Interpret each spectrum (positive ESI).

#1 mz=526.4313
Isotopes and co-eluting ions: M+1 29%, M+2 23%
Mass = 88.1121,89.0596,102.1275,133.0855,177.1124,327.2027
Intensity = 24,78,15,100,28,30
Ion formula C27H60NO8+; adduct and structure open. It comes off at 20.5 min. Collision energy 30.

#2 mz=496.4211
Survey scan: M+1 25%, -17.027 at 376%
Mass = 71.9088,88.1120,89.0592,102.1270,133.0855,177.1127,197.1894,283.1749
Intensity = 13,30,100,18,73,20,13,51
annotation = -,-,-,-,-,-,C13H25O+,C12H27O7+
Ion formula C26H58NO7+; adduct and structure open. It comes off at 20.5 min. Collision energy 30.

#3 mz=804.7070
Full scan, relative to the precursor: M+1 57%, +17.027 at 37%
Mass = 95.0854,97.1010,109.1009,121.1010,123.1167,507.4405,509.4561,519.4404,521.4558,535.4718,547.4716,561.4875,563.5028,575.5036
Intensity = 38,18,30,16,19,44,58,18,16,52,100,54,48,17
annotation = C7H11+,C7H13+,C8H13+,C9H13+,C9H15+,C32H59O4+,C32H61O4+,C33H59O4+,C33H61O4+,C34H63O4+,C35H63O4+,C36H65O4+,C36H67O4+,C37H67O4+
triacylglycerol; TG 47:3; C50H90O6; [M+NH4]+. Sum composition; the individual chains are not resolved. It comes off at 20.5 min. Collision energy 30.

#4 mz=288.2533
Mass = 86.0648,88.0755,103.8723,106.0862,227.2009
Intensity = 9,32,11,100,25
annotation = -,C4H10NO+,-,C4H12NO2+,C14H27O2+
Lauryl diethanolamide, CCCCCCCCCCCC(=O)N(CCO)CCO or a close isomer (C16H33NO3, [M+H]+). It comes off at 20.5 min. Collision energy 30.
Structure candidates for C16H33NO3 [M+H]+, most likely first: Lauryl diethanolamide, CCCCCCCCCCCC(=O)N(CCO)CCO: 0.16; something else: 0.84

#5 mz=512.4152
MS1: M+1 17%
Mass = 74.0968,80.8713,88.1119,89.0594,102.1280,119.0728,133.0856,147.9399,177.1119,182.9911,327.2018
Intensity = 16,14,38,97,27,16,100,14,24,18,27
annotation = -,-,-,C4H9O2+,-,-,C6H13O3+,-,C8H17O4+,-,-
Ion formula C26H58NO8+; adduct and structure open. It comes off at 20.5 min. Collision energy 30.

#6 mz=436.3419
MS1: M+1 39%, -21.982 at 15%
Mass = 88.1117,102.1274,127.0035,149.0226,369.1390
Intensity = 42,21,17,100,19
annotation = -,-,-,C8H5O3+,-
Ion formula C26H46NO4+; adduct and structure open. It comes off at 20.6 min. Collision energy 30.

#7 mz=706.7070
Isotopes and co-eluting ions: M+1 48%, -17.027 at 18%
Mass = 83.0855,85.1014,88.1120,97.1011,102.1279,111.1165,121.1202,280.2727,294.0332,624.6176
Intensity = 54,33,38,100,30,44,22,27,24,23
annotation = C6H11+,C6H13+,C5H14N+,C7H13+,C6H16N+,C8H15+,-,-,-,C44H80O+•
Ion formula probably C46H92NO3+. It comes off at 20.6 min. Collision energy 30.

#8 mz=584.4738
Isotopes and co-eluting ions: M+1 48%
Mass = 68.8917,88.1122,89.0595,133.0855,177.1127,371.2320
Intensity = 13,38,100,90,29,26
annotation = -,-,C4H9O2+,C6H13O3+,C8H17O4+,-
Ion formula C30H66NO9+; adduct and structure open. Class: Organooxygen compounds. It comes off at 20.6 min. Collision energy 30.

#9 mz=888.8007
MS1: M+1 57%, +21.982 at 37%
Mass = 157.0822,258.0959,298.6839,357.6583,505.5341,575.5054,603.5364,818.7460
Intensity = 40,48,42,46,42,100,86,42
annotation = -,C11H16NO6+,-,-,C35H69O+,-,-,-
Level 3: TG 53:3 | C56H102O6 | [M+NH4]+. It comes off at 20.6 min. Collision energy 30.

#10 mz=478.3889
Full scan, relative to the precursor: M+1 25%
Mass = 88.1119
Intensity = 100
annotation = C5H14N+
Ion formula C29H52NO4+; adduct and structure open. It comes off at 20.6 min. Collision energy 30.

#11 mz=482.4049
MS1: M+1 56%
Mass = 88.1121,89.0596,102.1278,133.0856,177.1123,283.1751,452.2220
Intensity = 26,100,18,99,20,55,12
annotation = -,-,-,-,-,C12H27O7+,-
Ion formula C25H56NO7+; adduct and structure open. It comes off at 20.6 min. Collision energy 30.

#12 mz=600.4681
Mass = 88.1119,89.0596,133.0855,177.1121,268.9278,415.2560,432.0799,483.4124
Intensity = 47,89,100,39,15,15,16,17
annotation = -,C4H9O2+,C6H13O3+,C8H17O4+,-,-,-,-
Ion formula C30H66NO10+; adduct and structure open. It comes off at 20.6 min. Collision energy 30.

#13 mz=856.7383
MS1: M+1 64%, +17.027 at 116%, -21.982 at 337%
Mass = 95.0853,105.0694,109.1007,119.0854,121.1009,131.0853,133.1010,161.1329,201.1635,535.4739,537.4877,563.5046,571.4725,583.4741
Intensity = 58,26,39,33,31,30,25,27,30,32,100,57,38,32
annotation = C7H11+,C8H9+,C8H13+,C9H11+,C9H13+,C10H11+,C10H13+,C12H17+,C15H21+,C37H61NO+•,C34H65O4+,C39H65NO+•,C37H63O4+,-
Ion formula C54H98NO6+; adduct and structure open. It comes off at 20.6 min. Collision energy 30.

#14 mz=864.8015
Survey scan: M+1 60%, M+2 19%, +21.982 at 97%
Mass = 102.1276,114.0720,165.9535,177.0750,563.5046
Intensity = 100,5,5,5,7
annotation = -,-,-,C7H13O5+,-
Ion formula C54H106NO6+; adduct and structure open. It comes off at 20.6 min. Collision energy 30.

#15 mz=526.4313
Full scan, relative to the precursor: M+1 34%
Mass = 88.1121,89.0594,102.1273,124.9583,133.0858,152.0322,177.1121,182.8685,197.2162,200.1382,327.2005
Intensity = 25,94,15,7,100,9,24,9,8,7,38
annotation = -,-,-,-,-,-,-,-,-,-,C14H31O8+
Ion formula C27H60NO8+; adduct and structure open. It comes off at 20.6 min. Collision energy 30.

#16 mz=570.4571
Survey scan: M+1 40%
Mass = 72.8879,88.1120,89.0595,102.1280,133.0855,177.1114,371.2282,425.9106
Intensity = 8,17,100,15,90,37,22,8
annotation = -,-,C4H9O2+,-,C6H13O3+,C8H17O4+,-,-
C29H64NO9+; most likely C29H60O9 as [M+NH4]+. No structure assigned. It comes off at 20.6 min. Collision energy 30.
Structure candidates for C29H60O9 [M+NH4]+, most likely first: CCCCCCCCCCCC(C)OCCOCCOCCOCCOCCOCCOCCOCCO: 0.26; CCCCCCCCCCCCCOCCOCCOCCOCCOCCOCCOCCOCCO: 0.14; CCCCCCCCCCC(CC)OCCOCCOCCOCCOCCOCCOCCOCCO (in silico): 0.04; CCCCCCC(CCCCCC)OCCOCCOCCOCCOCCOCCOCCOCCO (in silico): 0.03; something else: 0.53

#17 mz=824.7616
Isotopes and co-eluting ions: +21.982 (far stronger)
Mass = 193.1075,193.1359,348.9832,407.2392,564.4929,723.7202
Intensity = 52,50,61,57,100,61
No annotation. It comes off at 20.6 min. Collision energy 30.

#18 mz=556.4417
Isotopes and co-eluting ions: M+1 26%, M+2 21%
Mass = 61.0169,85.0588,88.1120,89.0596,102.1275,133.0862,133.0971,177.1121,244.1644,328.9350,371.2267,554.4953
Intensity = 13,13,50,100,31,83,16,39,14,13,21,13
annotation = -,-,-,C4H9O2+,-,C6H13O3+,-,C8H17O4+,-,-,C16H35O9+,-
Ion formula C28H62NO9+; adduct and structure open. It comes off at 20.6 min. Collision energy 30.

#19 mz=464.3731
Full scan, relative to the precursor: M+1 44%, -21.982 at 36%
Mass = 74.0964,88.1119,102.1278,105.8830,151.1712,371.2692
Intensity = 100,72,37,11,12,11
annotation = C4H12N+,C5H14N+,C6H16N+,-,-,-
Ion formula C28H50NO4+; adduct and structure open. It comes off at 20.6 min. Collision energy 30.

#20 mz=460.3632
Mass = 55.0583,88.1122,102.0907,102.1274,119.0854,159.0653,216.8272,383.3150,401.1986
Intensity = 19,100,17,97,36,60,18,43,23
annotation = -,-,-,-,C9H11+,C7H11O4+,-,C23H43O4+,-
Ion formula C25H50NO6+; adduct and structure open. It comes off at 20.6 min. Collision energy 30.

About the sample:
Species: Caenorhabditis elegans
Mass spectrometer: Thermo Orbitrap ID-X Tribrid
Sample: method: positive mode lipidomics, C18; time: day 1 adult; genotype: osm-8(dr170) ptr-23(dr180) double mutant; material: whole worms (day 1 adults); medium: NGM plates with OP50, 51 mM NaCl; chromatography: Reversed phase; Thermo Accucore Vanquish C18+ UHPLC (100 x 2.1mm, 1.5um)
Study: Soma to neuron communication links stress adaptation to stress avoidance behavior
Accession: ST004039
